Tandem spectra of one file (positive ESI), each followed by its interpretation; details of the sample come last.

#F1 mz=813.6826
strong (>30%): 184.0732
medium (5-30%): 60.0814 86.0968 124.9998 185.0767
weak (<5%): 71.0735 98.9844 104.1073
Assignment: SM 42:2;O2, C47H93N2O6P, [M+H]+; sphingomyelin by its class-specific fragments. tR 187 s.
Assigned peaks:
  184.0732 = C5H15NO4P+
  124.9998 = C2H6O4P+
  86.0968 = C5H12N+
  60.0814 = C3H10N+

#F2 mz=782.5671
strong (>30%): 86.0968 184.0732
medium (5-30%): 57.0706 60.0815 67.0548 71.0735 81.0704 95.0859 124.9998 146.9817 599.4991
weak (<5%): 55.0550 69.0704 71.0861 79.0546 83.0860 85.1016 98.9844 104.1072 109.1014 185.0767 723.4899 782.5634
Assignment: The ion is C42H82NNaO8P+. Class: Glycerophospholipids. tR 191 s.
Assigned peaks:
  782.5634 = precursor
  146.9817 = C2H5NaO4P+
  95.0859 = C7H11+
  86.0968 = C5H12N+
  81.0704 = C6H9+
  71.0861 = C5H11+
  69.0704 = C5H9+
  67.0548 = C5H7+
  60.0815 = C3H10N+
  57.0706 = C4H9+

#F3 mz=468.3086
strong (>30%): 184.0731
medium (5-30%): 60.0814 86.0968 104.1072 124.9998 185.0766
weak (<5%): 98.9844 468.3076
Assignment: LPC 14:0, C22H46NO7P, [M+H]+; lysophosphatidylcholine by its class-specific fragments. tR 167 s.
Assigned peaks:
  468.3076 = precursor
  184.0731 = C5H15NO4P+
  124.9998 = C2H6O4P+
  104.1072 = C5H14NO+
  86.0968 = C5H12N+
  60.0814 = C3H10N+

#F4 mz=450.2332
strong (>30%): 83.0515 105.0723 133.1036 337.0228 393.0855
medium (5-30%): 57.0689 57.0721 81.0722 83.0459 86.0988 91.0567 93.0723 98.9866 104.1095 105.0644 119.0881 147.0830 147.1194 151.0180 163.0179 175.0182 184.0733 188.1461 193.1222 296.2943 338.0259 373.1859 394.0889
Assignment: Unknown. tR 166 s.

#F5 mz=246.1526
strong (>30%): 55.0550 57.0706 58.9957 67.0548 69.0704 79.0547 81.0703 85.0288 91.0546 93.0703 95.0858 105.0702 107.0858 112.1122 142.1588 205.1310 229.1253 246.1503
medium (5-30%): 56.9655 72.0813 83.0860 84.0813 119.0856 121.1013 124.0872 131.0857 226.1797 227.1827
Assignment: No confident match or formula. tR 159 s.

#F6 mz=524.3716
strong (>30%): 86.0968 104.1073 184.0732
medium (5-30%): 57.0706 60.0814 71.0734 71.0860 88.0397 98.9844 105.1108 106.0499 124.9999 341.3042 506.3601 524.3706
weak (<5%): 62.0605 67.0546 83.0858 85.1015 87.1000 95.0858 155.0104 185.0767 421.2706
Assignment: LPC 18:0, C26H54NO7P, [M+H]+; lysophosphatidylcholine by its class-specific fragments. Branching and the place of the chain on the backbone are not determined. tR 192 s.
Assigned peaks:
  524.3706 = precursor
  506.3601 = C26H53NO6P+ (loss of H2O)
  341.3042 = C21H41O3+
  184.0732 = C5H15NO4P+
  155.0104 = C3H8O5P+
  124.9999 = C2H6O4P+
  106.0499 = C3H8NO3+
  104.1073 = C5H14NO+
  98.9844 = H4O4P+
  95.0858 = C7H11+
  88.0397 = C3H6NO2+
  86.0968 = C5H12N+
  71.0860 = C5H11+
  60.0814 = C3H10N+
  57.0706 = C4H9+

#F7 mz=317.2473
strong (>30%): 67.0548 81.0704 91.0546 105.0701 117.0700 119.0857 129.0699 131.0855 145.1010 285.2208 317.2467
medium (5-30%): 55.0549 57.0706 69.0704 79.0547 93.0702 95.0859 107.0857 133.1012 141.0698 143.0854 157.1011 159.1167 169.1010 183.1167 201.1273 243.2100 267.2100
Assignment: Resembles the [M+H-H2O]+ spectrum of FA 20:4;O (m/z 303.2319); the precursor differs by +CH2. That gives C21H33O2+. Probably one more CH2 (methylated form or homolog); the site is not known. tR 190 s.
Assigned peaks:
  317.2467 = precursor
  285.2208 = C20H29O+ (loss of CH4O)
  267.2100 = C20H27+ (loss of CH6O2)
  243.2100 = C18H27+ (loss of C3H6O2)
  201.1273 = C14H17O+
  169.1010 = C13H13+
  159.1167 = C12H15+
  157.1011 = C12H13+
  145.1010 = C11H13+
  143.0854 = C11H11+
  141.0698 = C11H9+
  133.1012 = C10H13+
  131.0855 = C10H11+
  129.0699 = C10H9+
  119.0857 = C9H11+
  117.0700 = C9H9+
  107.0857 = C8H11+
  105.0701 = C8H9+
  95.0859 = C7H11+
  93.0702 = C7H9+
  91.0546 = C7H7+
  81.0704 = C6H9+
  79.0547 = C6H7+
  69.0704 = C5H9+
  67.0548 = C5H7+
  57.0706 = C4H9+
  55.0549 = C4H7+

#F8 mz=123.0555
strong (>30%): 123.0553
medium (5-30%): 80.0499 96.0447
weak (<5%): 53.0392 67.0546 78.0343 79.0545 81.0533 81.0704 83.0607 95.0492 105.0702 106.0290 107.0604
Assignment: Nicotinamide, C6H6N2O, [M+H]+, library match (level 2). SMILES NC(=O)c1cccnc1 Alternative with the same formula: Isonicotinamide (NC(=O)c1ccncc1). (Pyridines and derivatives). tR 168 s.
Assigned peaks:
  123.0553 = precursor
  106.0290 = C6H4NO+ (loss of NH3)
  96.0447 = C5H6NO+ (loss of HCN)
  80.0499 = C5H6N+ (loss of HNCO)
  78.0343 = C5H4N+ (loss of CH3NO)
  53.0392 = C4H5+ (loss of C2H2N2O)

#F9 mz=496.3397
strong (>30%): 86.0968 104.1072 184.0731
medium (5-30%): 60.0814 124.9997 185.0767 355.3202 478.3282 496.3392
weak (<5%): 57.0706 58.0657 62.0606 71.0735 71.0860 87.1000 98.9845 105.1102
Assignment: The ion is C24H51NO7P+. Class: Glycerophospholipids. tR 185 s.
Assigned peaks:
  496.3392 = precursor
  478.3282 = C24H49NO6P+ (loss of H2O)
  355.3202 = C22H43O3+
  184.0731 = C5H15NO4P+
  124.9997 = C2H6O4P+
  104.1072 = C5H14NO+
  98.9845 = H4O4P+
  86.0968 = C5H12N+
  60.0814 = C3H10N+
  57.0706 = C4H9+

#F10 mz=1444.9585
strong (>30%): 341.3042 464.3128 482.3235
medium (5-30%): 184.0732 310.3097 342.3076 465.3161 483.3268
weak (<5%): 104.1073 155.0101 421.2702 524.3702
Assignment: No annotation. tR 183 s.

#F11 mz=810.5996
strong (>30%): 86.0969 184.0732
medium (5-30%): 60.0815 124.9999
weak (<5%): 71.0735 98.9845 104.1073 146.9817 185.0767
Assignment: C46H85NO8P+; most likely C46H84NO8P as [M+H]+. No structure assigned. Class: Glycerophospholipids. tR 190 s.
Assigned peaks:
  184.0732 = C5H15NO4P+
  124.9999 = C2H6O4P+
  86.0969 = C5H12N+
  60.0815 = C3H10N+

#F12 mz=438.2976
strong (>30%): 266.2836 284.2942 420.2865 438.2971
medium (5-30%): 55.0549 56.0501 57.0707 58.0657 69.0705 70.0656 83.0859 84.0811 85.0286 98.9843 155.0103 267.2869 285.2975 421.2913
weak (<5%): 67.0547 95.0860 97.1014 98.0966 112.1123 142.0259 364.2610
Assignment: [M+H]+ of C21H44NO6P. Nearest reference: LPE O-16:1; the fit is partial. Double-bond position and branching are not determined. tR 184 s.
Assigned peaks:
  438.2971 = precursor
  420.2865 = C21H43NO5P+ (loss of H2O)
  364.2610 = C18H39NO4P+ (loss of C3H6O2)
  284.2942 = C18H38NO+
  266.2836 = C18H36N+
  155.0103 = C3H8O5P+
  142.0259 = C2H9NO4P+
  98.9843 = H4O4P+
  98.0966 = C6H12N+
  97.1014 = C7H13+
  95.0860 = C7H11+
  84.0811 = C5H10N+
  83.0859 = C6H11+

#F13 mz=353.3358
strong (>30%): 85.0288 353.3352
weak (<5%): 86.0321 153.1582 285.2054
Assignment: No annotation. tR 165 s.

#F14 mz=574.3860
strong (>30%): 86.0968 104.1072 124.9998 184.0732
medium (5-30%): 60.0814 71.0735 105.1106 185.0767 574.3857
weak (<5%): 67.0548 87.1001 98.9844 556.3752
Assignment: [M+H]+ of LPC 22:3, C30H56NO7P (rule-based lipid annotation). The chain is known only by its carbons and double bonds. tR 182 s.
Assigned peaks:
  574.3857 = precursor
  556.3752 = C30H55NO6P+ (loss of H2O)
  184.0732 = C5H15NO4P+
  124.9998 = C2H6O4P+
  104.1072 = C5H14NO+
  98.9844 = H4O4P+
  86.0968 = C5H12N+
  60.0814 = C3H10N+

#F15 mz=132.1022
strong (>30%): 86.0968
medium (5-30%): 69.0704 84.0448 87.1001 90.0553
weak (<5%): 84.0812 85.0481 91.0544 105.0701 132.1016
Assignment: The ion is C6H14NO2+. May be an in-source fragment. tR 155 s.
Assigned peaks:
  132.1016 = precursor
  90.0553 = C3H8NO2+ (loss of C3H6)
  86.0968 = C5H12N+ (loss of CH2O2)
  84.0448 = C4H6NO+ (loss of C2H8O)
  69.0704 = C5H9+ (loss of CH5NO2)

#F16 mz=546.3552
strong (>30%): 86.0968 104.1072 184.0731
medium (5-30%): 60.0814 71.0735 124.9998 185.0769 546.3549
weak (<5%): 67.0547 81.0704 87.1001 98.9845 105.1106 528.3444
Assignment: LPC 20:3, C28H52NO7P, [M+H]+; lysophosphatidylcholine by its class-specific fragments. tR 176 s.
Assigned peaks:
  546.3549 = precursor
  528.3444 = C28H51NO6P+ (loss of H2O)
  184.0731 = C5H15NO4P+
  124.9998 = C2H6O4P+
  104.1072 = C5H14NO+
  86.0968 = C5H12N+
  60.0814 = C3H10N+

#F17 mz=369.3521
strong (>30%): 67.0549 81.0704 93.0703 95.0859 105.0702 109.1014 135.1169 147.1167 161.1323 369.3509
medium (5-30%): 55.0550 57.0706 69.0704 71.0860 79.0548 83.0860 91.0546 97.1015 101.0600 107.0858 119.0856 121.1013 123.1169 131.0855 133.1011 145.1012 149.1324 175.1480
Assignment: Precursor ion composition C27H45+; no structure assigned. tR 159 s.
Assigned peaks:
  369.3509 = precursor
  175.1480 = C13H19+
  161.1323 = C12H17+
  149.1324 = C11H17+
  147.1167 = C11H15+
  145.1012 = C11H13+
  135.1169 = C10H15+
  133.1011 = C10H13+
  131.0855 = C10H11+
  123.1169 = C9H15+
  121.1013 = C9H13+
  119.0856 = C9H11+
  109.1014 = C8H13+
  107.0858 = C8H11+
  105.0702 = C8H9+
  97.1015 = C7H13+
  95.0859 = C7H11+
  93.0703 = C7H9+
  91.0546 = C7H7+
  83.0860 = C6H11+
  81.0704 = C6H9+
  79.0548 = C6H7+
  71.0860 = C5H11+
  69.0704 = C5H9+
  67.0549 = C5H7+
  57.0706 = C4H9+
  55.0550 = C4H7+

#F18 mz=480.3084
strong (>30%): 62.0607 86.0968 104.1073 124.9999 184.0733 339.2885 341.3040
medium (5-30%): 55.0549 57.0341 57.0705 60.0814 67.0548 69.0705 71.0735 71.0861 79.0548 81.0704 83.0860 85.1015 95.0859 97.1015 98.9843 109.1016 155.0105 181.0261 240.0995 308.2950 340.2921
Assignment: The ion is C23H47NO7P+. Class: Glycerophospholipids. tR 180 s.
Assigned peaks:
  341.3040 = C21H41O3+
  339.2885 = C21H39O3+
  308.2950 = C20H38NO+
  240.0995 = C8H19NO5P+
  184.0733 = C5H15NO4P+
  181.0261 = C5H10O5P+
  155.0105 = C3H8O5P+
  124.9999 = C2H6O4P+
  109.1016 = C8H13+
  104.1073 = C5H14NO+
  98.9843 = H4O4P+
  97.1015 = C7H13+
  95.0859 = C7H11+
  86.0968 = C5H12N+
  85.1015 = C6H13+
  83.0860 = C6H11+
  81.0704 = C6H9+
  79.0548 = C6H7+
  71.0861 = C5H11+
  69.0705 = C5H9+
  67.0548 = C5H7+
  62.0607 = C2H8NO+
  60.0814 = C3H10N+
  57.0705 = C4H9+
  57.0341 = C3H5O+
  55.0549 = C4H7+

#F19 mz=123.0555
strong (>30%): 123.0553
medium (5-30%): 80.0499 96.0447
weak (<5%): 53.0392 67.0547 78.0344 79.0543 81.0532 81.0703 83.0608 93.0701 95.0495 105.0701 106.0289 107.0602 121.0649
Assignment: Nicotinamide, C6H6N2O, [M+H]+, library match (level 2). SMILES c1ncccc1C(N)=O The isomer Isonicotinamide (NC(=O)c1ccncc1) fits about as well. (Organoheterocyclic compounds / Pyridines and derivatives). tR 189 s.
Assigned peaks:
  123.0553 = precursor
  106.0289 = C6H4NO+ (loss of NH3)
  96.0447 = C5H6NO+ (loss of HCN)
  80.0499 = C5H6N+ (loss of HNCO)
  78.0344 = C5H4N+ (loss of CH3NO)
  53.0392 = C4H5+ (loss of C2H2N2O)

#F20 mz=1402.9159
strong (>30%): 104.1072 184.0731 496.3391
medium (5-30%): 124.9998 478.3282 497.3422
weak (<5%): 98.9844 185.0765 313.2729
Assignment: Not annotated. tR 176 s.

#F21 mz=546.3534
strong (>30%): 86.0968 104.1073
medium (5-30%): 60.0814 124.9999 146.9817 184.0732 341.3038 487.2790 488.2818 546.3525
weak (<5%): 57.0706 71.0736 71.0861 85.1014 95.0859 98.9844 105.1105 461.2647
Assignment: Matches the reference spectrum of LPC 18:0: C26H54NO7P, ion [M+Na]+. The spectrum gives chain length, not branching or attachment site. (lysophosphatidylcholine). tR 187 s.
Assigned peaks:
  546.3525 = precursor
  487.2790 = C23H45NaO7P+ (loss of C3H9N)
  146.9817 = C2H5NaO4P+
  104.1073 = C5H14NO+
  95.0859 = C7H11+
  86.0968 = C5H12N+
  85.1014 = C6H13+
  71.0861 = C5H11+
  60.0814 = C3H10N+
  57.0706 = C4H9+

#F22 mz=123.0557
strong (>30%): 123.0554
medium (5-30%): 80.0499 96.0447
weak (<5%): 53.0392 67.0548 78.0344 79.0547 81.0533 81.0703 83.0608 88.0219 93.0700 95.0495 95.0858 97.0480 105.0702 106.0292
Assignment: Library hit: Nicotinamide; C6H6N2O; [M+H]+; NC(=O)c1cccnc1. Could also be Isonicotinamide (NC(=O)c1ccncc1). tR 157 s.
Assigned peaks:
  123.0554 = precursor
  106.0292 = C6H4NO+ (loss of NH3)
  96.0447 = C5H6NO+ (loss of HCN)
  80.0499 = C5H6N+ (loss of HNCO)
  78.0344 = C5H4N+ (loss of CH3NO)
  53.0392 = C4H5+ (loss of C2H2N2O)

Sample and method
Organism: Mus musculus
Mass spectrometer: Q Exactive Plus
Preparation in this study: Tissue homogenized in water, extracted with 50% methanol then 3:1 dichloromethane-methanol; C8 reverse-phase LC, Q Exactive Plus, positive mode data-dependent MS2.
Treatment: carnitine
Time: 10 days of treatment
Intestine segment position: C
Material: large intestine tissue
Health: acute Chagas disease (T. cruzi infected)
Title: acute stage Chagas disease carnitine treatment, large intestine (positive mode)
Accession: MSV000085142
